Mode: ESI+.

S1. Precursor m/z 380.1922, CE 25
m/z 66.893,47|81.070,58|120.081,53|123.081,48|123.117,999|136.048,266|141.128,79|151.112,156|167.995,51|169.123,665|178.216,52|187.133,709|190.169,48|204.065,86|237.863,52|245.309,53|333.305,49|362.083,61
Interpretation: Likely formula C16H26O9 ([M+NH4]+, ion C16H30NO9+).

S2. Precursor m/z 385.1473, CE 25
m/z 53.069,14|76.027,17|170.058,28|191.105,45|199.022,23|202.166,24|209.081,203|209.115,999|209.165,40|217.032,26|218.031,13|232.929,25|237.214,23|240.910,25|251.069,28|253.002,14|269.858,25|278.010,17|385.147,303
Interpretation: Assigned ions: 209.115 C10H18NaO3+, 209.081 C11H13O4+, 191.105 C10H16NaO2+. Likely formula C16H26O9 ([M+Na]+, ion C16H26NaO9+).

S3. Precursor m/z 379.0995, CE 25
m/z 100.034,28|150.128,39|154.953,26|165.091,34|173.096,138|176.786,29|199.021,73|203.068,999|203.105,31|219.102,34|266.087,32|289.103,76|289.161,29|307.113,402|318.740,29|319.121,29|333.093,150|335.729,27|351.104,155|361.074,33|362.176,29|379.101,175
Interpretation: Likely formula C16H20O9 ([M+Na]+, ion C16H20NaO9+).

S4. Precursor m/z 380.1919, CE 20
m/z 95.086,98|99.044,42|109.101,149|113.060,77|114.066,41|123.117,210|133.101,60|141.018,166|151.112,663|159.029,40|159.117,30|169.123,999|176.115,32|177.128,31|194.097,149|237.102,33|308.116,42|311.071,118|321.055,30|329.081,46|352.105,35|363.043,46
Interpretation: Likely formula C16H26O9 ([M+NH4]+, ion C16H30NO9+).

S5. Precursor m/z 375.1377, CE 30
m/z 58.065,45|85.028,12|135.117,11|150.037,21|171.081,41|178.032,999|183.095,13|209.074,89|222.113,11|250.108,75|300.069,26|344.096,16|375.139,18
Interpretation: Fragments: 250.108 C13H16NO4+, 209.074 C10H13N2OS+, 178.032 C9H8NOS+, 171.081 C12H11O+, 58.065 C3H8N+. Likely formula C19H22N2O4S ([M+H]+, ion C19H23N2O4S+). Class: Benzothiazepines.

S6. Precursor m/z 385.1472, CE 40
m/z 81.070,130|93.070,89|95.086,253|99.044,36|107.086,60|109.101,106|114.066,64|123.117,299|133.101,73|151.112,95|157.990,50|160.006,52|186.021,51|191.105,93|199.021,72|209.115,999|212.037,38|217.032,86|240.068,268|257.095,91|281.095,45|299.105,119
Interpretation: Likely formula C16H26O9 ([M+Na]+, ion C16H26NaO9+).

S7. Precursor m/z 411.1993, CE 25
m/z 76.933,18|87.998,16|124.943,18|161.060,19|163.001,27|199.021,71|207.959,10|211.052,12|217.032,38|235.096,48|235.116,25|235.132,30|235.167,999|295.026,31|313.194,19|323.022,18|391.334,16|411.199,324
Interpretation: Assigned ions: 235.167 C13H24NaO2+, 199.021 C6H8NaO6+. Likely formula C19H32O8 ([M+Na]+, ion C19H32NaO8+).

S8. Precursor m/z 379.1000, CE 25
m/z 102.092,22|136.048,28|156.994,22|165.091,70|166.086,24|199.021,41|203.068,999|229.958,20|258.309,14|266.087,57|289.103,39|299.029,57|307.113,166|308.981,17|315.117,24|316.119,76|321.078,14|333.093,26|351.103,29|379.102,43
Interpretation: Likely formula C16H20O9 ([M+Na]+, ion C16H20NaO9+).

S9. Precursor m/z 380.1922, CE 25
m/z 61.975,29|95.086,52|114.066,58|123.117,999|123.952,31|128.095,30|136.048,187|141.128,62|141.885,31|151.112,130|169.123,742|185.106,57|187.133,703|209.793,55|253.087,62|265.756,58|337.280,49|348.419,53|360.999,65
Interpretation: Assigned ions: 187.133 C10H19O3+, 169.123 C10H17O2+, 151.112 C10H15O+, 141.128 C9H17O+, 123.117 C9H15+, 95.086 C7H11+. Likely formula C16H26O9 ([M+NH4]+, ion C16H30NO9+).

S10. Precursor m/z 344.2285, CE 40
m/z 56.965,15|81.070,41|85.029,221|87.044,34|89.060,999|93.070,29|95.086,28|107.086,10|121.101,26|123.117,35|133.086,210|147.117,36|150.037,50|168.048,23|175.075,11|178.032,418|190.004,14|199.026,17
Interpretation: C14H30O8, seen as [M+NH4]+; assigned to heptaethylene glycol, OCCOCCOCCOCCOCCOCCOCCO. Class: Organooxygen compounds.
Structure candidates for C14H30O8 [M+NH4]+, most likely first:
  heptaethylene glycol, OCCOCCOCCOCCOCCOCCOCCO: 92%
  none of these: 8%

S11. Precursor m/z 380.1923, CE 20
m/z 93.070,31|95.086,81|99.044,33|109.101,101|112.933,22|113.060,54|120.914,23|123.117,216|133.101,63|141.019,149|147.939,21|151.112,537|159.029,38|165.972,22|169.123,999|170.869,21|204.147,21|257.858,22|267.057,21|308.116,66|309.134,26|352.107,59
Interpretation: Likely formula C16H26O9 ([M+NH4]+, ion C16H30NO9+).

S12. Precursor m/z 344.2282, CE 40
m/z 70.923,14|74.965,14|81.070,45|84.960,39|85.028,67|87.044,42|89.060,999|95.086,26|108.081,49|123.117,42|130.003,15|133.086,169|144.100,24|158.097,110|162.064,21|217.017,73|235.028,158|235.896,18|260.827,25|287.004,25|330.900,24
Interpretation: C14H30O8, seen as [M+NH4]+; assigned to heptaethylene glycol, OCCOCCOCCOCCOCCOCCOCCO. Class: Organooxygen compounds.
Structure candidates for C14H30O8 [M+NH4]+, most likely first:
  heptaethylene glycol, OCCOCCOCCOCCOCCOCCOCCO: 92%
  none of these: 8%

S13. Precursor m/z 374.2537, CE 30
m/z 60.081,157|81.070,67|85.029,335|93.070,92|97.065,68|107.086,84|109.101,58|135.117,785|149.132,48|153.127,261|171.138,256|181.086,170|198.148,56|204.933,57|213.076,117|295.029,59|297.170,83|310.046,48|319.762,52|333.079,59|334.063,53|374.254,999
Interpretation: Fragments: 171.138 C10H19O2+, 153.127 C10H17O+, 135.117 C10H15+, 85.029 C4H5O2+. Level 3: CAR 12:1;O2 | C19H35NO6 | [M+H]+. The places of the oxygens and of any double bond are not determined.

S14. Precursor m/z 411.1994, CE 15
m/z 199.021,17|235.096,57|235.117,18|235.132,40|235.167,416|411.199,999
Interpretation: Likely formula C19H32O8 ([M+Na]+, ion C19H32NaO8+).

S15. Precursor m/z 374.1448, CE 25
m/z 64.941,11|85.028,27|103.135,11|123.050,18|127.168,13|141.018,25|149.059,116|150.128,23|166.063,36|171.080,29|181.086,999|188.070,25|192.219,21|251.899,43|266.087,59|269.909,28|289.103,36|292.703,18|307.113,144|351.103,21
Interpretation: Likely formula C16H20O9 ([M+NH4]+, ion C16H24NO9+). Class: Organooxygen compounds.
Structure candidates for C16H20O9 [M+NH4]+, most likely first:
  CC=Cc1cc(OC)c(OC2OC(C(=O)O)C(O)C(O)C2O)cc1O (in silico): 10%
  none of these: 90%

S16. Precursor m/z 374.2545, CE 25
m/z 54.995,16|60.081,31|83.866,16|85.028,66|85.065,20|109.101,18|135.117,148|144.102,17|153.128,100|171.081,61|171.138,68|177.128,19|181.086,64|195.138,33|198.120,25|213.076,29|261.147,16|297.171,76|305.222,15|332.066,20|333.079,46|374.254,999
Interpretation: acylcarnitine; CAR 12:1;O2; C19H35NO6; [M+H]+.

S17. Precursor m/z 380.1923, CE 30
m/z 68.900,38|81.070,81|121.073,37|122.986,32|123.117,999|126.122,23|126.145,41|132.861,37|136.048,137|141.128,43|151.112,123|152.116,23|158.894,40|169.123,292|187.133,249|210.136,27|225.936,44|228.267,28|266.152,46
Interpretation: Fragment formulas: 169.123 C10H17O2+, 123.117 C9H15+. Likely formula C16H26O9 ([M+NH4]+, ion C16H30NO9+).

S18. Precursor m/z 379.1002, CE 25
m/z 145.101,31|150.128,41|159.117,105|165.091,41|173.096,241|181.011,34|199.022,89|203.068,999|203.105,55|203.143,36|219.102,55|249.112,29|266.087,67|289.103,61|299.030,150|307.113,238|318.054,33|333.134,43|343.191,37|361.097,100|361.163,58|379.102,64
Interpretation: Likely formula C16H20O9 ([M+Na]+, ion C16H20NaO9+).

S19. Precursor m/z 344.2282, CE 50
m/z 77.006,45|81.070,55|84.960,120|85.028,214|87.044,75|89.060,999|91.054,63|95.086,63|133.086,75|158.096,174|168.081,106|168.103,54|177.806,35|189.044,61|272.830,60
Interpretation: C14H30O8, seen as [M+NH4]+; assigned to heptaethylene glycol, OCCOCCOCCOCCOCCOCCOCCO. Class: Organooxygen compounds.
Structure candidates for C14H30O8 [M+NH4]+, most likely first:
  heptaethylene glycol, OCCOCCOCCOCCOCCOCCOCCO: 90%
  none of these: 10%

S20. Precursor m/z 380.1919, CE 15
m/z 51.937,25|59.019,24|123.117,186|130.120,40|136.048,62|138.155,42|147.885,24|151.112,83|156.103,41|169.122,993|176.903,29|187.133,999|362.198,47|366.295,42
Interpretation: Likely formula C16H26O9 ([M+NH4]+, ion C16H30NO9+).

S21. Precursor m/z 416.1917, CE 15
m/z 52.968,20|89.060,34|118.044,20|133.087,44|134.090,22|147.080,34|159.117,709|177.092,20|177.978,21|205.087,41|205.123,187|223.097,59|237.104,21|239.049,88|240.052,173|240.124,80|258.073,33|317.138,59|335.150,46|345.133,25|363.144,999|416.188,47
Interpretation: Main product ions: 363.144 C19H23O7+, 317.138 C18H21O5+, 240.124 C12H18NO4+, 223.097 C12H15O4+, 205.123 C13H17O2+, 159.117 C12H15+. Likely formula C19H26O9 ([M+NH4]+, ion C19H30NO9+).

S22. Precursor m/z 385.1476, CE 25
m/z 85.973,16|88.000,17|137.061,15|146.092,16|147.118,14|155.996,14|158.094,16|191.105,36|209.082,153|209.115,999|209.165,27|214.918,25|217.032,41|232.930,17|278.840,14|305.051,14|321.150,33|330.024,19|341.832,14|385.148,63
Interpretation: Likely formula C16H26O9 ([M+Na]+, ion C16H26NaO9+).

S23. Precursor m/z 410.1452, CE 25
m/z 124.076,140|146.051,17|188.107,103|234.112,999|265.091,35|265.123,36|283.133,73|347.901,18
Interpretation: Main product ions: 234.112 C13H16NO3+, 124.076 C7H10NO+. Tentative composition C19H24NO9+.

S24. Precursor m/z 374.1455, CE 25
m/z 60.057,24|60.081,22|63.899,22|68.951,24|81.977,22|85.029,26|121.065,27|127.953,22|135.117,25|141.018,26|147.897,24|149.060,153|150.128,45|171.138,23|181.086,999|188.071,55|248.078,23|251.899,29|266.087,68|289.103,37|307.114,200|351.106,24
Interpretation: Likely formula C16H20O9 ([M+NH4]+, ion C16H24NO9+). Class: Organooxygen compounds.
Structure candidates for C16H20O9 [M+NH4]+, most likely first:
  CC=Cc1cc(OC)c(OC2OC(C(=O)O)C(O)C(O)C2O)cc1O (in silico): 10%
  none of these: 90%

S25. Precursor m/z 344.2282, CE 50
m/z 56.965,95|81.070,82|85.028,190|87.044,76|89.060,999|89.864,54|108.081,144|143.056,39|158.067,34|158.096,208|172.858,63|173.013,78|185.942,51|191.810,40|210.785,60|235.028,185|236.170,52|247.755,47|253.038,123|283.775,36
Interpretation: Ion formula C14H34NO8+; adduct and structure open.

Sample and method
Source given for the study: Homo sapiens
Study: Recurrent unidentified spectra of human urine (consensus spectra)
